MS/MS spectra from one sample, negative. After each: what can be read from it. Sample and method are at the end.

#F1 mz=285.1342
- (59.0139 999) "C2H3O2-"
- (87.0090 265) "C3H3O3-"
- (132.0717 249)
- (267.1969 280)
The ion is C14H21O6-. Eluted at 943 s. Energy setting: 30.

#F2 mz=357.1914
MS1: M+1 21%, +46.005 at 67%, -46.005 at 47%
- (59.0139 999) "C2H3O2-"
- (87.0089 481) "C3H3O3-"
- (101.8525 359)
- (143.0718 481) "C7H11O3-"
- (305.9835 309)
- (357.1879 499) "C18H29O7- (precursor)"
The ion is C18H29O7-. Eluted at 944 s. Energy setting: 30.

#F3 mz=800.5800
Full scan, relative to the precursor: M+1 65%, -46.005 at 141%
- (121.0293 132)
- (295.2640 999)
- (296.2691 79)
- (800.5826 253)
Not annotated. Eluted at 943 s. Energy setting: 30.

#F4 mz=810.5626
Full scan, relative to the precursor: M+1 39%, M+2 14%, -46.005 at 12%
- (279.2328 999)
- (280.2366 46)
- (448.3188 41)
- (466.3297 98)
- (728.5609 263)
Not annotated. Eluted at 944 s. Energy setting: 30.

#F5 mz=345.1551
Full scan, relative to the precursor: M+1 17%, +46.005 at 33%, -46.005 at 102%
- (57.0348 183) "C3H5O-"
- (59.0138 999) "C2H3O2-"
- (87.0089 220) "C3H3O3-"
- (87.8687 125)
- (99.0455 180) "C5H7O2-"
- (125.8460 137)
- (136.8373 135)
- (345.1561 245) "C16H25O8- (precursor)"
The ion is C16H25O8-. Eluted at 944 s. Energy setting: 30.

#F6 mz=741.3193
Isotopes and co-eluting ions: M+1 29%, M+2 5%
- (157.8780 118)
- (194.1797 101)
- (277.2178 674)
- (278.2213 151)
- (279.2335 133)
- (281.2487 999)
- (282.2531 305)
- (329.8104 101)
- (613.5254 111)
No confident match or formula. Eluted at 944 s. Energy setting: 30.

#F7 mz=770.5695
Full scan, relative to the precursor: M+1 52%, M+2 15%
- (140.0119 54) "C2H7NO4P-"
- (196.0383 52) "C5H11NO5P-"
- (281.2486 999) "C18H33O2-"
- (282.2519 749)
- (295.2655 66)
- (309.2796 631) "C20H37O2-"
- (309.3247 43)
- (310.2835 473)
Lipid: PE 18:1_20:1 (C43H82NO8P, [M-H]-). Eluted at 944 s. Energy setting: 30.

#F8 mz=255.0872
- (87.0083 713) "C3H3O3-"
- (113.0610 611) "C6H9O2-"
- (255.0876 999) "C12H15O6- (precursor)"
The ion is C12H15O6-. Eluted at 943 s. Energy setting: 30.

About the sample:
Sample origin: Caenorhabditis elegans
Mass spectrometer: Thermo Orbitrap ID-X Tribrid
Medium: NGM plates with OP50, 51 mM NaCl
Genotype: osm-8(dr170) mutant
Time: day 1 adult
Method: negative mode lipidomics, C18
Material: whole worms (day 1 adults)
Sample: sample source: C.Elegans tissue
Dataset: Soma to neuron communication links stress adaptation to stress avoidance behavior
